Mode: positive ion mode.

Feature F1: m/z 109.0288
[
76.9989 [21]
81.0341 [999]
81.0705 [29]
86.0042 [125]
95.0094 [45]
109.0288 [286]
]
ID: The ion is C6H5O2+. tR 2.1 min.
Possible structures (probability): 1,4-benzoquinone, O=C1C=CC(=O)C=C1 as [M+H]+: 23%; 1,2-Benzoquinone, O=C1C=CC=CC1=O as [M+H]+: 15%; 5-Hydroxymethyl-2-furancarboxaldehyde, O=Cc1ccc(CO)o1 as [M+H-H2O]+: 14%; Pyrogallol, Oc1cccc(O)c1O as [M+H-H2O]+: 4%; Hydroxyquinol, Oc1ccc(O)c(O)c1 as [M+H-H2O]+: 3%; other: 41%

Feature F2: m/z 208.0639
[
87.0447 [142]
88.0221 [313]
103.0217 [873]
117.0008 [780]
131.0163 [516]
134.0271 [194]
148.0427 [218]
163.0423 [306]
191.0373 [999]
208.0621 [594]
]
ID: No annotation. tR 2.1 min.

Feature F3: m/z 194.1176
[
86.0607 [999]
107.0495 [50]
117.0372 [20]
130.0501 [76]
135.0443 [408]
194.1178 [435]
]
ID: The ion is C11H16NO2+. tR 2.2 min.

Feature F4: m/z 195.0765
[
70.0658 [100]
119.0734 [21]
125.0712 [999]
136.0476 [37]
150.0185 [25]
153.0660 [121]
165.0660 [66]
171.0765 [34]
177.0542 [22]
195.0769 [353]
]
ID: The ion is C9H11N2O3+. tR 2.4 min.

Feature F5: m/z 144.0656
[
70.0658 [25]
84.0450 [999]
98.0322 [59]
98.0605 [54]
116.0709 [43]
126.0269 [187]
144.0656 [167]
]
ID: The ion is C6H10NO3+. tR 2.5 min.

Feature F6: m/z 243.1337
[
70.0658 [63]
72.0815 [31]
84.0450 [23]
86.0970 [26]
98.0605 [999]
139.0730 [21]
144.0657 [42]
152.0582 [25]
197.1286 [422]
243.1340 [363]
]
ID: C11H19N2O4+; most likely C11H18N2O4 as [M+H]+. No structure assigned. Class: Carboxylic acids and derivatives. tR 2.7 min.
Possible structures for C11H18N2O4 [M+H]+ (probability): CC(C)C(NC(=O)CN1CCCC1=O)C(=O)O: 8%; CC(C)C(NC(=O)C1CCCN1C=O)C(=O)O (in silico): 5%; other: 87%

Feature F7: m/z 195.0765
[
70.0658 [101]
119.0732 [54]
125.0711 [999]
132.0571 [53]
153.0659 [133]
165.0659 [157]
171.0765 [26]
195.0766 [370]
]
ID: The ion is C9H11N2O3+. tR 2.8 min.

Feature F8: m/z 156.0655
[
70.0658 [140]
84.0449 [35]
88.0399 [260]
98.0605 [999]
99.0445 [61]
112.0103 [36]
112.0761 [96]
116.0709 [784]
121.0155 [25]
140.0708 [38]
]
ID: The ion is C7H10NO3+. tR 2.8 min.

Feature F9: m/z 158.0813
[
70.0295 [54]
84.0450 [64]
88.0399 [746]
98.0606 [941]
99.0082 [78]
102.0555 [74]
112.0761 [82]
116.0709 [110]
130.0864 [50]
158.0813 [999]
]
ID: The ion is C7H12NO3+. tR 3.3 min.

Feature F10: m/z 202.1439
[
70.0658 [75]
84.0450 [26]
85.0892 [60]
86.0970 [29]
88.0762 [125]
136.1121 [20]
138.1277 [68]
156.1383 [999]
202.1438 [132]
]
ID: C10H20NO3+; most likely C10H19NO3 as [M+H]+. No structure assigned. Class: Carboxylic acids and derivatives. tR 3.4 min.
Possible structures for C10H19NO3 [M+H]+ (probability): CC(=O)C(C)NC(CC(C)C)C(=O)O (in silico): 8%; CCC(C)C(NC(C)C(C)=O)C(=O)O (in silico): 7%; other: 85%

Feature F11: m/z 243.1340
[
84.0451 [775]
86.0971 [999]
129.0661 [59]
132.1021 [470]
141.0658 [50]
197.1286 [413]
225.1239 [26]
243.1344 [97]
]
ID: C11H19N2O4+; most likely C11H18N2O4 as [M+H]+. No structure assigned. Class: Carboxylic acids and derivatives. tR 3.9 min.
Possible structures for C11H18N2O4 [M+H]+ (probability): 3-(5-butan-2-yl-3,6-dioxopiperazin-2-yl)propanoic acid, CCC(C)C1NC(=O)C(CCC(=O)O)NC1=O: 4%; PyroglutamylIsoleucine, CCC(C)C(NC(=O)C1CCC(=O)N1)C(=O)O: 4%; Pyroglutamylleucine, CC(C)CC(NC(=O)C1CCC(=O)N1)C(=O)O: 4%; other: 88%

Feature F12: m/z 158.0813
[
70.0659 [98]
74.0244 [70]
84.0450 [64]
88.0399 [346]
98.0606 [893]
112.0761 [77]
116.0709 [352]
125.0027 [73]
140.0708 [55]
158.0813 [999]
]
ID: Level 3: related to the [M+H]+ ion of N-acetyl-dl-glutamic acid, CC(=O)NC(CCC(=O)O)C(=O)O, with -O2 (-31.9898 Da). (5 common, 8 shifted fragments) That gives C7H11NO3 ([M+H]+). The link is tentative. tR 3.9 min.

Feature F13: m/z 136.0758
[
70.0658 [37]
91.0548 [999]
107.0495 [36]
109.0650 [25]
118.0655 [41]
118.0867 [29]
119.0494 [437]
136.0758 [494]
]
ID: The ion is C8H10NO+. tR 4.4 min.

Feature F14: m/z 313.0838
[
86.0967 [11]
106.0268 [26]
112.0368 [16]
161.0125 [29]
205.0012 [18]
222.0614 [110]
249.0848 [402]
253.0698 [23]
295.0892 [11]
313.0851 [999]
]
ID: Unassigned. tR 4.5 min.

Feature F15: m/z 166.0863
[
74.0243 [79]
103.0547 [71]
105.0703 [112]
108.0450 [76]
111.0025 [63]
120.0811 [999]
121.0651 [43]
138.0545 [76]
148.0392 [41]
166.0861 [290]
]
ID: The ion is C9H12NO2+. tR 4.6 min.

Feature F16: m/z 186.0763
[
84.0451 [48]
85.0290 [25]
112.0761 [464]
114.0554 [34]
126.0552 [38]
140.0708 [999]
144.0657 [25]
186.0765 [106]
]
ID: The ion is C8H12NO4+. tR 4.7 min.

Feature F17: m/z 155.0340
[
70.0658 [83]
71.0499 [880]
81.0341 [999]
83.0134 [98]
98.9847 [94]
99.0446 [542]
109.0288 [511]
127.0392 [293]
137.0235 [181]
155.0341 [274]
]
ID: Formula C7H6O4, ion [M+H]+. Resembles patulin (O=C1C=C2C(=CCOC2O)O1) but not peak for peak; possibly an isomer. Belongs to Organoheterocyclic compounds / Pyrans. tR 4.8 min.

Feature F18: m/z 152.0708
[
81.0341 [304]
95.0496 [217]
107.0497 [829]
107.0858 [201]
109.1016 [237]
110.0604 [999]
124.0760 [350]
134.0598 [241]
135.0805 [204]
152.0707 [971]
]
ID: The ion is C8H10NO2+. tR 4.9 min.

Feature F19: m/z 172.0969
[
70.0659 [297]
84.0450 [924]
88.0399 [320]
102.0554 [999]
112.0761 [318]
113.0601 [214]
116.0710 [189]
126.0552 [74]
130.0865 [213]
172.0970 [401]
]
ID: The ion is C8H14NO3+. tR 4.9 min.

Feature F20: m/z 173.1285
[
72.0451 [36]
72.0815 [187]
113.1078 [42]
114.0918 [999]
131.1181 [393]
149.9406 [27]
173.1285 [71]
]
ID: Level 2: N-(4-acetamidobutyl)acetamide | C8H16N2O2 | [M+H]+ | CC(=O)NCCCCNC(C)=O. Belongs to Organic acids and derivatives / Carboxylic acids and derivatives. tR 4.9 min.

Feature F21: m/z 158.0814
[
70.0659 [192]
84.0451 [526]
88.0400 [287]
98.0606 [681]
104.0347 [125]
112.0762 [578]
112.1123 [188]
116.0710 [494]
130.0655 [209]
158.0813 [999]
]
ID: The ion is C7H12NO3+. tR 5.2 min.

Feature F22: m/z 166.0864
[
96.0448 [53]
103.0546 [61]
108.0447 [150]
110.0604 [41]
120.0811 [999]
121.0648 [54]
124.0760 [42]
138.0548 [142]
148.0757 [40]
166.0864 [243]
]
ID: The ion is C9H12NO2+. tR 5.3 min.

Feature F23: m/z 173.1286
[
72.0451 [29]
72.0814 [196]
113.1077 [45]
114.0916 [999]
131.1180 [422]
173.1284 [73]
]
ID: N-(4-acetamidobutyl)acetamide, C8H16N2O2, [M+H]+, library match (level 2). SMILES CC(=O)NCCCCNC(C)=O No standard was run, so an isomer is possible. Belongs to Organic acids and derivatives > Carboxylic acids and derivatives. tR 5.3 min.

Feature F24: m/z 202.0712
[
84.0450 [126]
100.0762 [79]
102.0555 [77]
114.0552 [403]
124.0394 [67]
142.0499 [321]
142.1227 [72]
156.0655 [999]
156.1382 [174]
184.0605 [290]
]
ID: C8H12NO5+; most likely C8H11NO5 as [M+H]+. No structure assigned. tR 5.5 min.

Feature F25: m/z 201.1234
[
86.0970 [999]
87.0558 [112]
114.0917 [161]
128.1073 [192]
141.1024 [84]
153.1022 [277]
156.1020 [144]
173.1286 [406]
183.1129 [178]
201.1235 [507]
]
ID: The ion is C9H17N2O3+. Class: Carboxylic acids and derivatives. tR 5.5 min.

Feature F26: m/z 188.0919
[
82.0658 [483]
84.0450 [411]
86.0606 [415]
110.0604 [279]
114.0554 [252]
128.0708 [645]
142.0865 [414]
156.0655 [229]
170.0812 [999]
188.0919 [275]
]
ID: C8H14NO4+; most likely C8H13NO4 as [M+H]+. No structure assigned. tR 5.6 min.

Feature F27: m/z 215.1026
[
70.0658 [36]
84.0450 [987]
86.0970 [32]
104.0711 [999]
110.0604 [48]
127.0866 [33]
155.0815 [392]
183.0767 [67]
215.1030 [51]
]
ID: C9H15N2O4+; most likely C9H14N2O4 as [M+H]+. No structure assigned. Class: Carboxylic acids and derivatives. tR 5.7 min.
Possible structures for C9H14N2O4 [M+H]+ (probability): COC(=O)C(C)NC(=O)C1CCC(=O)N1: 19%; other: 81%

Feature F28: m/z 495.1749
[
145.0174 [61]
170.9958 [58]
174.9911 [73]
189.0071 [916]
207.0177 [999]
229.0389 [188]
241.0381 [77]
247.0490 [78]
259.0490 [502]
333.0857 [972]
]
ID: Not annotated. tR 5.7 min.

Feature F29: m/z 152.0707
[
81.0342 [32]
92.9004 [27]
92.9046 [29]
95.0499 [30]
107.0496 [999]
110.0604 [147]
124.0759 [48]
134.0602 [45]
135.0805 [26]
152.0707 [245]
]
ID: The ion is C8H10NO2+. tR 5.8 min.

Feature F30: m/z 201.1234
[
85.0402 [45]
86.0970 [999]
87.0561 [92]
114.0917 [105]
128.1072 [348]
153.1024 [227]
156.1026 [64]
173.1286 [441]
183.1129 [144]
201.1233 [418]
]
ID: The ion is C9H17N2O3+. Class: Carboxylic acids and derivatives. tR 6.0 min.

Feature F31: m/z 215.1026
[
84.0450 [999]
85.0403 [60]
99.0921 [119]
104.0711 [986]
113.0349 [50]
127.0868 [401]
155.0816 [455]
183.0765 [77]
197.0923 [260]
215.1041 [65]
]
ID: C9H15N2O4+; most likely C9H14N2O4 as [M+H]+. No structure assigned. Class: Carboxylic acids and derivatives. tR 6.1 min.
Possible structures for C9H14N2O4 [M+H]+ (probability): COC(=O)C(C)NC(=O)C1CCC(=O)N1: 19%; other: 81%

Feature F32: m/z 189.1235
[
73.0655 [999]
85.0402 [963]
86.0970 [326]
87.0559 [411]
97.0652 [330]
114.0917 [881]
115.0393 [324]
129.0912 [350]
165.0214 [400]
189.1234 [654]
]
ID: The ion is C8H17N2O3+. tR 6.2 min.

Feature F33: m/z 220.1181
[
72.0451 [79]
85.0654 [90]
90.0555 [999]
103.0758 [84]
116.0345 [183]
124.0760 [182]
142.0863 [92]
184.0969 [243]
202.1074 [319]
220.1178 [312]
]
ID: Level 2: pantothenic acid | C9H17NO5 | [M+H]+ | CC(C)(CO)C(O)C(=O)NCCC(=O)O. Belongs to Organic oxygen compounds > Organooxygen compounds. tR 6.2 min.

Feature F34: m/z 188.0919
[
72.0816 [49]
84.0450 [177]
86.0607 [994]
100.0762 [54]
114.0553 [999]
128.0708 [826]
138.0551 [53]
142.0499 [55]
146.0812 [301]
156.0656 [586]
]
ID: The ion is C8H14NO4+. tR 6.2 min.

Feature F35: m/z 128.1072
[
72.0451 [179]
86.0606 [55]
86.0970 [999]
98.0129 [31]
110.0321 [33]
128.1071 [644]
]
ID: The ion is C7H14NO+. tR 6.3 min.

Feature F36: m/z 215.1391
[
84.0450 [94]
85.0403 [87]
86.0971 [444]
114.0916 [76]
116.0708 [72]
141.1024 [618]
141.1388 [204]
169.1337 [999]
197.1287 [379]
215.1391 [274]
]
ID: C10H19N2O3+; most likely C10H18N2O3 as [M+H]+. No structure assigned. tR 6.5 min.
Possible structures for C10H18N2O3 [M+H]+ (probability): CC(C)CC1NC(=O)C(C(C)O)NC1=O: 23%; 3-butan-2-yl-6-(1-hydroxyethyl)piperazine-2,5-dione, CCC(C)C1NC(=O)C(C(C)O)NC1=O (in silico): 10%; CC(C)CC1NC(C(C)C(=O)O)NC1=O: 3%; other: 64%

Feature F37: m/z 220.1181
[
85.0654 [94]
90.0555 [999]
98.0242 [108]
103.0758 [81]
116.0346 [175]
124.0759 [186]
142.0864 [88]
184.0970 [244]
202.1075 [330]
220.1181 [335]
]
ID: C9H17NO5, seen as [M+H]+. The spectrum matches pantothenic acid, C(O)(C(=O)NCCC(=O)O)C(C)(C)CO (MSI level 2). (Organic oxygen compounds > Organooxygen compounds). tR 6.6 min.

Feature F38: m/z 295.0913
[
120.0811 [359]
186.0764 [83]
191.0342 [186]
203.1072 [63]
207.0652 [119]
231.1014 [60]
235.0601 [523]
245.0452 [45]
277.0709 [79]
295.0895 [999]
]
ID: No confident match or formula. tR 6.8 min.

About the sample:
Source given for the study: Streptomyces
Acquired on: Q Exactive
Genotype: wild type
Extract: methanol
Title: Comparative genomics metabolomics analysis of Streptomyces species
